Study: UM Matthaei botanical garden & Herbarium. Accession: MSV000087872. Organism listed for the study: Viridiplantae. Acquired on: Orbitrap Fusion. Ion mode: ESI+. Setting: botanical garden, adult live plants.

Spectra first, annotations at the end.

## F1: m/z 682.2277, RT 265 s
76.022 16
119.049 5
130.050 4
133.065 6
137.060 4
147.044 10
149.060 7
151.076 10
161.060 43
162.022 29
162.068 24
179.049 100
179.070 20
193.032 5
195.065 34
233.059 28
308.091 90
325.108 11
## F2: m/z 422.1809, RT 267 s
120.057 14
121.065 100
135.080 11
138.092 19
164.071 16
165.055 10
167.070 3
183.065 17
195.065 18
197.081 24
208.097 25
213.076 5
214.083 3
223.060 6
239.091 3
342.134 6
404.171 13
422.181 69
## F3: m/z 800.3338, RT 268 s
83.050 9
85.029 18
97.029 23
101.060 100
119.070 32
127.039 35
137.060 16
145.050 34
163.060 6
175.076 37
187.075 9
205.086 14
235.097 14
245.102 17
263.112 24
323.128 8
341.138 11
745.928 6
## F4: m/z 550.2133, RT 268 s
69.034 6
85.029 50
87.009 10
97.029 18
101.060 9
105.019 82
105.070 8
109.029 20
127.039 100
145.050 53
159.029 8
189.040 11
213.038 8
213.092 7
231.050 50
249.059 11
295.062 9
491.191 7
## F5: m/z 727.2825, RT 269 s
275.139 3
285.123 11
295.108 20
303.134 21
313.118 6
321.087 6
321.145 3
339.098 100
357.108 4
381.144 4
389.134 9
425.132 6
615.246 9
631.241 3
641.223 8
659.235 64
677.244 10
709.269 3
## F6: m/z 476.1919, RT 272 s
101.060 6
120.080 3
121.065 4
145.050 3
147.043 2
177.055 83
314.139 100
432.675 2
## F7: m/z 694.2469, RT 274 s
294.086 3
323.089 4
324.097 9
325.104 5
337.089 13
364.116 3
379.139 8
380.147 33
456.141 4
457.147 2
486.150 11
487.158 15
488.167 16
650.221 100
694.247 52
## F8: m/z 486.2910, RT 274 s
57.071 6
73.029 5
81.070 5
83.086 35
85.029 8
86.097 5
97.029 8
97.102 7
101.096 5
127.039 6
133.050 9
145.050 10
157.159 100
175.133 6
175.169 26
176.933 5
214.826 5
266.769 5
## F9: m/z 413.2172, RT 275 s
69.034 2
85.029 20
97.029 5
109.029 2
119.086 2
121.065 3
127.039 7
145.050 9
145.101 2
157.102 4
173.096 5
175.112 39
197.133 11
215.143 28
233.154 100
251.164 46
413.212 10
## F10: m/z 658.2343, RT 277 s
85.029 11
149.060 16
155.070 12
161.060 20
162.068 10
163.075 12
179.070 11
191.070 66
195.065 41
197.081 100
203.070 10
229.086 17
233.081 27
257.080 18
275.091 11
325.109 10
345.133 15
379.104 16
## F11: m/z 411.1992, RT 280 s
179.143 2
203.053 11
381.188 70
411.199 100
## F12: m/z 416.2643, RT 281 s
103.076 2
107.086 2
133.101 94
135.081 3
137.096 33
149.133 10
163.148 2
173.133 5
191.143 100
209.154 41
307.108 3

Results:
F1 (682.2277): Composition C30H40N3O13S+; not identified further. (p = 0.93).
Peak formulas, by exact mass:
  195.065 C10H11O4+
  193.032 C10H9O2S+
  179.070 C10H11O3+
  162.068 C10H10O2+•
  162.022 C5H8NO3S+
  161.060 C10H9O2+
  151.076 C9H11O2+
  149.060 C9H9O2+
  147.044 C9H7O2+
  137.060 C8H9O2+
  133.065 C9H9O+
  130.050 C5H8NO3+
  119.049 C8H7O+
  76.022 C2H6NS+
F2 (422.1809): Likely formula C21H27NO8 ([M+H]+, ion C21H28NO8+). (p = 0.87).
Peak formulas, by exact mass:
  422.181 C21H28NO8+ precursor
  404.171 C21H26NO7+ (H2O lost)
  342.134 C19H20NO5+ (C2H8O3 lost)
  223.060 C11H11O5+
  213.076 C10H13O5+
  208.097 C11H14NO3+
  197.081 C10H13O4+
  195.065 C10H11O4+
  183.065 C9H11O4+
  165.055 C9H9O3+
  164.071 C9H10NO2+
  138.092 C8H12NO+
  135.080 C9H11O+
  121.065 C8H9O+
  120.057 C8H8O+•
F3 (800.3338): Likely formula C37H50O18 ([M+NH4]+, ion C37H54NO18+). (p = 0.99).
Peak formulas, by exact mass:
  341.138 C20H21O5+
  323.128 C20H19O4+
  245.102 C11H17O6+
  235.097 C13H15O4+
  205.086 C12H13O3+
  175.076 C11H11O2+
  163.060 C6H11O5+
  145.050 C6H9O4+
  137.060 C8H9O2+
  127.039 C6H7O3+
  119.070 C5H11O3+
  101.060 C5H9O2+
  97.029 C5H5O2+
  85.029 C4H5O2+
  83.050 C5H7O+
F4 (550.2133): Likely formula C23H32O14 ([M+NH4]+, ion C23H36NO14+). Class: Organooxygen compounds.
Peak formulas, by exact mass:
  231.050 C9H11O7+
  213.092 C14H13O2+
  189.040 C7H9O6+
  159.029 C6H7O5+
  145.050 C6H9O4+
  127.039 C6H7O3+
  109.029 C6H5O2+
  105.070 C8H9+
  105.019 C3H5O4+
  101.060 C5H9O2+
  97.029 C5H5O2+
  87.009 C3H3O3+
  85.029 C4H5O2+
  69.034 C4H5O+
F5 (727.2825): Formula C34H37F3N8O7 ([M+H]+), rings plus double bonds: 19. No structure assigned.
Peak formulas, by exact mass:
  677.244 C33H32F3N8O5+ (CH6O2 lost)
  659.235 C33H30F3N8O4+ (CH8O3 lost)
F6 (476.1919): Composition C24H30NO9+; not identified further. (p = 1.00).
Peak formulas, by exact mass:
  314.139 C18H20NO4+
  177.055 C10H9O3+
  101.060 C5H9O2+
F7 (694.2469): Likely formula C34H41NO13 ([M+Na]+, ion C34H41NNaO13+). Class: Lignan glycosides. Another ion of the same compound would help confirm this. (p = 0.92).
Peak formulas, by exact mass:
  694.247 C34H41NNaO13+ precursor
  650.221 C32H37NNaO12+ (C2H4O lost)
  488.167 C26H27NNaO7+
  487.158 C23H28NaO10+
  486.150 C23H27NaO10+•
  380.147 C20H23NNaO5+
  379.139 C19H23O8+
  337.089 C14H18NaO8+
  325.104 C17H18NaO5+
F8 (486.2910): Likely formula C21H40O11 ([M+NH4]+, ion C21H44NO11+).
Peak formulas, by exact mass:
  175.169 C10H23O2+
  175.133 C9H19O3+
  157.159 C10H21O+
  145.050 C6H9O4+
  133.050 C5H9O4+
  127.039 C6H7O3+
  101.096 C6H13O+
  97.102 C7H13+
  97.029 C5H5O2+
  85.029 C4H5O2+
  83.086 C6H11+
  81.070 C6H9+
  73.029 C3H5O2+
  57.071 C4H9+
F9 (413.2172): Likely formula C21H32O8 ([M+H]+, ion C21H33O8+). (p = 0.88).
Peak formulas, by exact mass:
  251.164 C15H23O3+
  233.154 C15H21O2+
  215.143 C15H19O+
  197.133 C15H17+
  175.112 C12H15O+
  173.096 C12H13O+
  157.102 C12H13+
  145.050 C6H9O4+
  127.039 C6H7O3+
  97.029 C5H5O2+
  85.029 C4H5O2+
F10 (658.2343): Likely formula C29H36O16 ([M+NH4]+, ion C29H40NO16+). (p = 0.99).
Peak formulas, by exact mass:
  379.104 C18H19O9+
  325.109 C19H17O5+
  275.091 C15H15O5+
  257.080 C15H13O4+
  233.081 C13H13O4+
  229.086 C14H13O3+
  203.070 C12H11O3+
  197.081 C10H13O4+
  195.065 C10H11O4+
  191.070 C11H11O3+
  179.070 C10H11O3+
  163.075 C10H11O2+
  161.060 C10H9O2+
  155.070 C8H11O3+
  149.060 C9H9O2+
  85.029 C4H5O2+
F11 (411.1992): Likely formula C19H32O8 ([M+Na]+, ion C19H32NaO8+). (p = 0.97).
Peak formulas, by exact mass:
  411.199 C19H32NaO8+ precursor
  381.188 C18H30NaO7+ (CH2O lost)
  203.053 C6H12NaO6+
F12 (416.2643): Ion formula probably C21H38NO7+.
Peak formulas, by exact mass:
  209.154 C13H21O2+
  191.143 C13H19O+
  173.133 C13H17+
  149.133 C11H17+
  137.096 C9H13O+
  133.101 C10H13+
